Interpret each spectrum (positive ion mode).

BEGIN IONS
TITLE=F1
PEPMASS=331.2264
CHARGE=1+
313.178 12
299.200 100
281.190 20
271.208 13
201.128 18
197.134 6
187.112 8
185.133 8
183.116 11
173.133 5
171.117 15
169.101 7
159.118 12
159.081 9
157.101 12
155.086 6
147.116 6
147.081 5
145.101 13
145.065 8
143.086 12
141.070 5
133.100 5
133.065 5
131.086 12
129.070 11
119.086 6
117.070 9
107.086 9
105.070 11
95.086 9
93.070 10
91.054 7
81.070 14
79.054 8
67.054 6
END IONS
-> Fragment formulas: 299.200 C20H27O2+, 281.190 C20H25O+. Composition C21H31O3+; not identified further. Retention time: 648 s. Energy setting: 32.

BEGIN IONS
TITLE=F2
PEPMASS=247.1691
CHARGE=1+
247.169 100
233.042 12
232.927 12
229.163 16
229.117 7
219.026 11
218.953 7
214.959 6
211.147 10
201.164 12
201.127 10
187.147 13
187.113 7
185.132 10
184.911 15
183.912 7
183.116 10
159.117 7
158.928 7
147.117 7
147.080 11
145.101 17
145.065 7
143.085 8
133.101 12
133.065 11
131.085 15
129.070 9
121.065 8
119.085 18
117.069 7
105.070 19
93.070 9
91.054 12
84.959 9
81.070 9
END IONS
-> Assigned ions: 119.085 C9H11+, 105.070 C8H9+. Composition C16H23O2+; not identified further. Retention time: 644 s. Energy setting: 32.

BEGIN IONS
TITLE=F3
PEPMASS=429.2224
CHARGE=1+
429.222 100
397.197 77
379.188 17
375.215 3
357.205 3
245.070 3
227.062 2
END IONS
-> No annotation. Retention time: 645 s. Energy setting: 32.

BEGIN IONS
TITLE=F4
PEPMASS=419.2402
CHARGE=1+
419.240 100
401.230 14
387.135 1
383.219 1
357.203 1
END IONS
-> Main product ions: 401.230 C22H34NaO5+, 357.203 C20H30NaO4+. Ion C22H36NaO6+, likely [M+Na]+ of C22H36O6; structure open. Likely class: Fatty Acyls. Retention time: 643 s. Energy setting: 32.
Structure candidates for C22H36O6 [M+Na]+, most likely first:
CCCCCC1(C=CC2C(O)CC(O)C2CC=CCCCC(=O)O)OCCO1, p=0.11
CC(O)CCC(C)(C)C(O)C=CC1C(O)CC(=O)C1CC=CCCCC(=O)O, p=0.06
16,16-dimethyl-6-keto Prostaglandin E1, CCCCC(C)(C)C(O)C=CC1C(O)CC(=O)C1CC(=O)CCCCC(=O)O, p=0.05
CCCCCC(O)C=CC1C(O)CC(=O)C1CC=CCCCC(=O)OCCO (in silico), p=0.03
none of these, p=0.75

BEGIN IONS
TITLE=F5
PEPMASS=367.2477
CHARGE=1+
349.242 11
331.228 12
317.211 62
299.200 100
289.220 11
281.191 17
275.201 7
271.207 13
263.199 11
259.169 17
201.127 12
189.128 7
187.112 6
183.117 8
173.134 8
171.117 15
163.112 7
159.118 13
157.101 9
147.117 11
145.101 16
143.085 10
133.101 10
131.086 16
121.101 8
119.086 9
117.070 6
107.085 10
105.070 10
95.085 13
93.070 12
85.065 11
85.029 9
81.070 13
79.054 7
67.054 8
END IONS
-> Assigned ions: 317.211 C20H29O3+, 299.200 C20H27O2+, 281.191 C20H25O+, 171.117 C13H15+, 145.101 C11H13+, 131.086 C10H11+. Composition C21H35O5+; not identified further. Retention time: 645 s. Energy setting: 32.

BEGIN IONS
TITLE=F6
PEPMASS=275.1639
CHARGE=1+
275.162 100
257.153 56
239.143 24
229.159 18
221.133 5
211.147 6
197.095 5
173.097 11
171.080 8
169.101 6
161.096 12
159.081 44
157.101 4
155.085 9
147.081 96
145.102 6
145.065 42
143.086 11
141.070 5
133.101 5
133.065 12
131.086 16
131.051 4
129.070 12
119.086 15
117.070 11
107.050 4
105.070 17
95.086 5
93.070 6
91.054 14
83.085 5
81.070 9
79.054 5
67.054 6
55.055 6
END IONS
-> Fragments: 257.153 C17H21O2+, 147.081 C10H11O+. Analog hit: prostaglandin J2 | CCCCCC(O)C=CC1=C(C=CCCCCC(=O)O)CCC1=O | [M+H-H2O]+ | delta -42.0470 | -C3H6. (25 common, 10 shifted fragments) That gives C17H23O3+. The scaffold is a hypothesis. Retention time: 648 s. Energy setting: 32.

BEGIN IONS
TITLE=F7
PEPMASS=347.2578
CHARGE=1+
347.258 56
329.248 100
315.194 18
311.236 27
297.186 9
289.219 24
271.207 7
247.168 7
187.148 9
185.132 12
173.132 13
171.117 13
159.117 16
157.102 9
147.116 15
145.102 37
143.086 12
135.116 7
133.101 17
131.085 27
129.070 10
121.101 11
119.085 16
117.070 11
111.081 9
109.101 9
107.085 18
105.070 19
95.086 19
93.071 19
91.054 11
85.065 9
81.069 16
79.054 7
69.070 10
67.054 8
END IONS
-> Fragments: 329.248 C22H33O2+, 311.236 C22H31O+, 145.102 C11H13+. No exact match. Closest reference: pregnenolone, CC(=O)C1CCC2C3CC=C4CC(O)CCC4(C)C3CCC12C ([M+H]+ 317.2475), shifted by +30.0106 (+CH2O). 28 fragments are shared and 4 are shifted. That gives C22H34O3 ([M+H]+). Treat the relationship as a lead only. Retention time: 648 s. Energy setting: 32.

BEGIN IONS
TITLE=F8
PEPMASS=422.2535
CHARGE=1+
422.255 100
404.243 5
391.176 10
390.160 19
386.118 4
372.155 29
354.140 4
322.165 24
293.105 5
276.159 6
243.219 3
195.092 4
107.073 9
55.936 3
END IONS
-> No confident match or formula. Retention time: 643 s. Energy setting: 32.

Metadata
Sample origin: Homo sapiens
Mass spectrometer: Thermo Q Exactive HF-X Orbitrap
Preparation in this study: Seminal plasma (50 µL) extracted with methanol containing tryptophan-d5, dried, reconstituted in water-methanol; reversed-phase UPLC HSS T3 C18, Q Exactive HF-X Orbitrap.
Clinical group: normal semen quality
Material: seminal plasma
Birth outcome: Not-live birth
Sample: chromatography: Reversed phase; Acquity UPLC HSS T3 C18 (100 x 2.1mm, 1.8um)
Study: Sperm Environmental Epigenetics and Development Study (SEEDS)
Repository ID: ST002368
